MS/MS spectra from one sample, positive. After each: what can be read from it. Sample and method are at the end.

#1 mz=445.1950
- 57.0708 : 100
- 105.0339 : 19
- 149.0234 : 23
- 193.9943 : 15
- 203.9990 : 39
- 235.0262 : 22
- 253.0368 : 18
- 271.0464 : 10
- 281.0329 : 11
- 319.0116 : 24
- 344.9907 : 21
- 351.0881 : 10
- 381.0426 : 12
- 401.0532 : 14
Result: No annotation. tR 4.7 min.

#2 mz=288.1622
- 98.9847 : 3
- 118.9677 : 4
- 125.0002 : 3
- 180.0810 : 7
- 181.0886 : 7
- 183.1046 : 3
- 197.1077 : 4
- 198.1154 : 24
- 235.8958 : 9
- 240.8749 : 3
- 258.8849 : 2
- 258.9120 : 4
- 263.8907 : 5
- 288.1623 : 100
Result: Unknown. tR 4.8 min.

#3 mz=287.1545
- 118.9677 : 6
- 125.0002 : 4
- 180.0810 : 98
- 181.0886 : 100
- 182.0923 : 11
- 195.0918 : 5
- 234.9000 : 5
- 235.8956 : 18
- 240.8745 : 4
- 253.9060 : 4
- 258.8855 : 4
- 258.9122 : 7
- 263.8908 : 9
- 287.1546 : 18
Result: Ion C20H19N2+, likely [M+H]+ of C20H18N2; structure open. tR 4.8 min.
Peak assignments: 287.1546 C20H19N2+ precursor; 195.0918 C13H11N2+; 181.0886 C13H11N+•; 180.0810 C13H10N+

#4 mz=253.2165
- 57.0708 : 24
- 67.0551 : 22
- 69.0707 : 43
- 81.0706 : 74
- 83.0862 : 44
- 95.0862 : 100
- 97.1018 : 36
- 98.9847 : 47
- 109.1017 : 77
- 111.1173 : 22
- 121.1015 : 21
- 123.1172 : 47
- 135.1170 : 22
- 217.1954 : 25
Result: Ion formula C16H29O2+; adduct and structure open. tR 4.8 min.
Peak assignments: 217.1954 C16H25+; 135.1170 C10H15+; 123.1172 C9H15+; 121.1015 C9H13+; 111.1173 C8H15+; 109.1017 C8H13+; 97.1018 C7H13+; 95.0862 C7H11+; 83.0862 C6H11+; 81.0706 C6H9+; 69.0707 C5H9+; 67.0551 C5H7+; 57.0708 C4H9+

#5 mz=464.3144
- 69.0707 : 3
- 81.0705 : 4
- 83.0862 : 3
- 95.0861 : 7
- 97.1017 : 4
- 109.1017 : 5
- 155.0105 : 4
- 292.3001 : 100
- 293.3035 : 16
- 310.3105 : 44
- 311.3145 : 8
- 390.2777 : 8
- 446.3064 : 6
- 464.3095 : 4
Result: Ion C23H47NO6P+, likely [M+H]+ of C23H46NO6P; structure open. tR 4.8 min.
Peak assignments: 390.2777 C20H41NO4P+; 310.3105 C20H40NO+; 292.3001 C20H38N+; 155.0105 C3H8O5P+; 109.1017 C8H13+; 95.0861 C7H11+; 81.0705 C6H9+
Candidates for C23H46NO6P [M+H]+, with the chance of each: 0.14 CCCCCC=CCC=CCCCCCCCCNCCOP(=O)(O)OCC(O)CO (in silico); 0.86 not listed

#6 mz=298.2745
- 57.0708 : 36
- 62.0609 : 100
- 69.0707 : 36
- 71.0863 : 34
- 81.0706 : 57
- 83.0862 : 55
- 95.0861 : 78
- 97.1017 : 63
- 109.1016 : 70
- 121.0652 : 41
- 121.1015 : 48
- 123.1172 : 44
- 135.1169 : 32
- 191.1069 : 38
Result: [M+H]+ of NAE 16:1, C18H35NO2 (rule-based lipid annotation). tR 4.8 min.
Peak assignments: 135.1169 C10H15+; 123.1172 C9H15+; 121.1015 C9H13+; 121.0652 C8H9O+; 109.1016 C8H13+; 97.1017 C7H13+; 95.0861 C7H11+; 83.0862 C6H11+; 81.0706 C6H9+; 71.0863 C5H11+; 69.0707 C5H9+; 62.0609 C2H8NO+; 57.0708 C4H9+

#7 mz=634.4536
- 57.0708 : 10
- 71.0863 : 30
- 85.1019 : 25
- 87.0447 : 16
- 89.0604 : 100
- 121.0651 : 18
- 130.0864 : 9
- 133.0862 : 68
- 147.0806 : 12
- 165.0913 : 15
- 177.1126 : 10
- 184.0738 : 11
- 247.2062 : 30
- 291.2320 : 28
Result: Ion formula C33H64NO10+; adduct and structure open. tR 4.9 min.
Peak assignments: 291.2320 C19H31O2+; 247.2062 C17H27O+; 184.0738 C9H12O4+•; 177.1126 C8H17O4+; 165.0913 C10H13O2+; 147.0806 C10H11O+; 133.0862 C6H13O3+; 121.0651 C8H9O+; 89.0604 C4H9O2+; 87.0447 C4H7O2+; 85.1019 C6H13+; 71.0863 C5H11+; 57.0708 C4H9+

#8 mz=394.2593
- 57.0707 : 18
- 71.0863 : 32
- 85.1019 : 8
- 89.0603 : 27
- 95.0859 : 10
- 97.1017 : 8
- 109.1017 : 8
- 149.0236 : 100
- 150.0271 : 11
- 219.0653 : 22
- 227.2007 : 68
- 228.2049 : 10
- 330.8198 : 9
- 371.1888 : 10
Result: Ion C22H36NO5+, likely [M+NH4]+ of C22H32O5; structure open. tR 4.9 min.
Peak assignments: 227.2007 C14H27O2+; 149.0236 C8H5O3+; 109.1017 C8H13+; 97.1017 C7H13+; 95.0859 C7H11+; 85.1019 C6H13+; 71.0863 C5H11+; 57.0707 C4H9+

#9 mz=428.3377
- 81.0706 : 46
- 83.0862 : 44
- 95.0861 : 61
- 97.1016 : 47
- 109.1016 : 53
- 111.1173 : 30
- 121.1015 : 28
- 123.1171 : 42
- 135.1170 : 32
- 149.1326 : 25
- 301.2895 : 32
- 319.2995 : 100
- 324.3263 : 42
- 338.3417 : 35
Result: Ion formula C24H46NO5+; adduct and structure open. tR 4.9 min.
Peak assignments: 338.3417 C22H44NO+; 324.3263 C21H42NO+; 319.2995 C22H39O+; 301.2895 C22H37+; 149.1326 C11H17+; 135.1170 C10H15+; 123.1171 C9H15+; 121.1015 C9H13+; 111.1173 C8H15+; 109.1016 C8H13+; 97.1016 C7H13+; 95.0861 C7H11+; 83.0862 C6H11+; 81.0706 C6H9+

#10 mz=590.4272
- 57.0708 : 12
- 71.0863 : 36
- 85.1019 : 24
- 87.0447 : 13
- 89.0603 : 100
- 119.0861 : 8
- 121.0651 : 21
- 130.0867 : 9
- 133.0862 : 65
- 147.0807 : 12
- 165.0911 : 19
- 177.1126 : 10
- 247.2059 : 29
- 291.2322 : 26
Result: Ion formula C31H60NO9+; adduct and structure open. Class: Phenol ethers. tR 4.9 min.
Peak assignments: 291.2322 C19H31O2+; 247.2059 C17H27O+; 165.0911 C10H13O2+; 147.0807 C10H11O+; 121.0651 C8H9O+; 119.0861 C9H11+; 87.0447 C4H7O2+; 85.1019 C6H13+; 71.0863 C5H11+; 57.0708 C4H9+

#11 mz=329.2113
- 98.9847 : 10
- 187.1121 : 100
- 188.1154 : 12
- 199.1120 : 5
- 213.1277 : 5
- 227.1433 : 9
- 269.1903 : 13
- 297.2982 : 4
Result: Ion C21H29O3+, likely [M+H]+ of C21H28O3; structure open. Class: Prenol lipids. tR 4.9 min.
Peak assignments: 269.1903 C19H25O+; 227.1433 C16H19O+; 213.1277 C15H17O+; 199.1120 C14H15O+; 187.1121 C13H15O+
Candidates for C21H28O3 [M+H]+, with the chance of each: 0.49 methyl 7-oxodehydroabietate, COC(=O)C1(C)CCCC2(C)c3ccc(C(C)C)cc3C(=O)CC12; 0.10 COC(=O)C1(C)CCCC2(C)c3cc(O)c(C(C)C)cc3C=CC12; 0.08 C=C(C)c1cc(O)cc2c1CCC1C(C)(C(=O)OC)CCCC21C; 0.33 not listed

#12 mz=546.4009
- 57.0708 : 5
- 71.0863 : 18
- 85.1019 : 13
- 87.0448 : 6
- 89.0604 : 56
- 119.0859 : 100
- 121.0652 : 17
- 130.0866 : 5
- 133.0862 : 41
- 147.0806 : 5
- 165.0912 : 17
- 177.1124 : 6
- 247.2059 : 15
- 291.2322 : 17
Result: Ion C29H56NO8+, likely [M+NH4]+ of C29H52O8; structure open. Class: Phenol ethers. tR 4.9 min.
Peak assignments: 291.2322 C19H31O2+; 247.2059 C17H27O+; 165.0912 C10H13O2+; 147.0806 C10H11O+; 121.0652 C8H9O+; 119.0859 C9H11+; 87.0448 C4H7O2+; 85.1019 C6H13+; 71.0863 C5H11+; 57.0708 C4H9+
Candidates for C29H52O8 [M+NH4]+, with the chance of each: 0.49 CCCCCCCCCc1ccc(OCCOCCOCCOCCOCCOCCOCCO)cc1; 0.06 CCCCCCC(C)(C)c1ccc(OCCOCCOCCOCCOCCOCCOCCO)cc1; 0.05 CCC(C)CCC(CC)c1ccc(OCCOCCOCCOCCOCCOCCOCCO)cc1; 0.03 CC(C)CCCCCCc1ccc(OCCOCCOCCOCCOCCOCCOCCO)cc1; 0.37 not listed

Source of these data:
Instrument: Q Exactive Plus
Run type: pooled QC
Project: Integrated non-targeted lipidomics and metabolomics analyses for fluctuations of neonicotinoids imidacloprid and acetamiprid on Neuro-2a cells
Tags: imidacloprid, acetamiprid, Neuro-2a cells, lipidomics, metabolomics
Accession: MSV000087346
